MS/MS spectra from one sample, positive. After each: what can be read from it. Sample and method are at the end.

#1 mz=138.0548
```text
65.039 : 19% C5H5+ loss of C2H3NO2
92.050 : 85% C6H6N+ loss of CH2O2
93.053 : 7%
120.045 : 100% C7H6NO+ loss of H2O
121.048 : 9%
```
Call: The ion is C7H8NO2+. Class: Benzene and substituted derivatives. Confidence 1.00. tR 539 s.

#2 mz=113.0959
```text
55.935 : 8%
56.965 : 16%
60.956 : 12%
65.940 : 11%
67.054 : 46% C5H7+ loss of C2H6O
68.983 : 9%
70.980 : 11%
71.929 : 17%
72.937 : 11%
75.026 : 9%
88.990 : 9%
95.086 : 100% C7H11+ loss of H2O
96.089 : 25%
113.095 : 11% precursor
```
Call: The ion is C7H13O+. Confidence 0.99. tR 540 s.
Possible structures for C7H12O [M+H]+ (probability): 2-methylcyclohexanone, CC1CCCCC1=O (0.46); 3-Cyclohexene-1-methanol, (R)-, OCC1CC=CCC1 (0.06); 6,6-dimethyl-2,3-dihydropyran, CC1(C)C=CCCO1 (0.05); something else (0.43)

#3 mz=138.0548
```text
65.039 : 21% C5H5+ loss of C2H3NO2
92.050 : 89% C6H6N+ loss of CH2O2
93.053 : 7%
120.045 : 100% C7H6NO+ loss of H2O
121.048 : 9%
```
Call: The ion is C7H8NO2+. Class: Benzene and substituted derivatives. Confidence 1.00. tR 541 s.

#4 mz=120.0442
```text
65.039 : 82% C5H5+ loss of C2HNO
66.042 : 4%
78.985 : 7%
92.050 : 100% C6H6N+ loss of CO
93.053 : 6%
96.996 : 3%
120.045 : 17% precursor
```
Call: The ion is C7H6NO+. Confidence 1.00. tR 541 s.

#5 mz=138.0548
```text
65.039 : 17% C5H5+ loss of C2H3NO2
92.050 : 88% C6H6N+ loss of CH2O2
93.053 : 7%
120.045 : 100% C7H6NO+ loss of H2O
121.048 : 8%
```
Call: The ion is C7H8NO2+. Class: Benzene and substituted derivatives. Confidence 1.00. tR 542 s.

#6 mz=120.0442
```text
65.039 : 85% C5H5+ loss of C2HNO
66.042 : 5%
78.985 : 4%
92.050 : 100% C6H6N+ loss of CO
93.053 : 7%
120.045 : 14% precursor
```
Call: The ion is C7H6NO+. Confidence 1.00. tR 543 s.

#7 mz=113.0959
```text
55.982 : 7%
56.964 : 16%
65.039 : 8% C5H5+ loss of C2H8O
67.054 : 67% C5H7+ loss of C2H6O
71.930 : 7%
72.937 : 10%
73.047 : 6%
82.980 : 9%
93.037 : 5%
93.070 : 14%
95.086 : 100% C7H11+ loss of H2O
96.090 : 10%
107.960 : 4%
113.098 : 7%
```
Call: C7H13O+; most likely C7H12O as [M+H]+. No structure assigned. Confidence 0.95. tR 543 s.

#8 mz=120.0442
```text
65.039 : 75% C5H5+ loss of C2HNO
66.042 : 4%
78.985 : 6%
92.050 : 100% C6H6N+ loss of CO
93.053 : 6%
120.044 : 17% precursor
```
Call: The ion is C7H6NO+. Confidence 1.00. tR 544 s.

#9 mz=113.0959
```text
55.934 : 16%
56.965 : 11%
67.054 : 31% C5H7+ loss of C2H6O
68.026 : 9%
70.979 : 12%
71.929 : 13%
72.937 : 24%
73.047 : 11%
82.980 : 9%
93.071 : 16%
95.086 : 100% C7H11+ loss of H2O
96.090 : 12%
99.002 : 8%
113.095 : 10% precursor
```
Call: The ion is C7H13O+. Confidence 0.99. tR 544 s.
Possible structures for C7H12O [M+H]+ (probability): 2-methylcyclohexanone, CC1CCCCC1=O (0.29); Exo-Norborneol, OC1CC2CCC1C2 (0.03); something else (0.68)

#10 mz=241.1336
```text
147.056 : 4%
172.043 : 2%
181.076 : 3% C12H9N2+ loss of C3H8O
182.085 : 6% C12H10N2+•
195.092 : 36% C13H11N2+ loss of C2H6O
196.095 : 6%
207.092 : 4% C14H11N2+ loss of CH6O
208.100 : 6% C14H12N2+•
209.107 : 4%
210.116 : 5%
211.122 : 4%
223.124 : 45% C15H15N2+ loss of H2O
224.127 : 6%
241.134 : 100% precursor
```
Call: Level 3: related to the [M+H]+ ion of Velnacrine, Nc1c2c(nc3ccccc13)CCCC2O, with +C2H2 (+26.0157 Da). So [M+H]+ of C15H16N2O. Treat the relationship as a lead only. tR 546 s.

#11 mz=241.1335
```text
147.056 : 11% C8H7N2O+ loss of C7H10
172.044 : 5%
181.076 : 3% C12H9N2+ loss of C3H8O
182.084 : 8% C12H10N2+•
195.092 : 36% C13H11N2+ loss of C2H6O
196.095 : 6%
207.091 : 2% C14H11N2+ loss of CH6O
208.100 : 7% C14H12N2+•
209.107 : 5%
210.115 : 6% C14H14N2+•
211.123 : 5% C14H15N2+ loss of CH2O
223.124 : 43% C15H15N2+ loss of H2O
224.128 : 6%
241.134 : 100% precursor
```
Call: C15H17N2O+; most likely C15H16N2O as [M+H]+. No structure assigned. Confidence 0.97. tR 547 s.

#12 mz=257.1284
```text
190.065 : 3%
192.069 : 7%
196.100 : 7%
206.084 : 3%
207.092 : 100% C14H11N2+ loss of CH6O2
208.096 : 14%
223.088 : 4% C14H11N2O+ loss of CH6O
225.103 : 91% C14H13N2O+ loss of CH4O
226.107 : 14%
237.137 : 3%
239.119 : 6% C15H15N2O+ loss of H2O
242.105 : 5%
257.129 : 7% precursor
```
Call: Best ion formula, uncertain: C15H17N2O2+. Confidence 0.90. tR 552 s.

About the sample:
Sample origin: Pseudomonas protegens
Instrument: maXis
Preparation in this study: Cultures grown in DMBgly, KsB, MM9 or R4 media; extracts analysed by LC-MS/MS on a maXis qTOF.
Strain: Pf5
Medium: DMBgly
Dataset: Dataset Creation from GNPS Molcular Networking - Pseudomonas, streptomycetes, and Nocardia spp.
